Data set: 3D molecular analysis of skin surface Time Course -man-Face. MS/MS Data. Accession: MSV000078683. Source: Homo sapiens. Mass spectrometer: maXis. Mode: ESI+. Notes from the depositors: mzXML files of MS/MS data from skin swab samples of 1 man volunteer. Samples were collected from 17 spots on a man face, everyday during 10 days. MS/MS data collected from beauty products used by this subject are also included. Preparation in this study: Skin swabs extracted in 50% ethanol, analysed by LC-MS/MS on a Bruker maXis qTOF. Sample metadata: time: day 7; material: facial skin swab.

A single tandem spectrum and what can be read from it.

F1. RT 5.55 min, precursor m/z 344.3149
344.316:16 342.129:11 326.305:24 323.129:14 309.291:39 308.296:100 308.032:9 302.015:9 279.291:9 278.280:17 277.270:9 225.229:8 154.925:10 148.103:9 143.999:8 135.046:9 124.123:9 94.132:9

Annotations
F1 (344.3149): Ion formula C20H42NO3+; adduct and structure open. (p = 0.94)
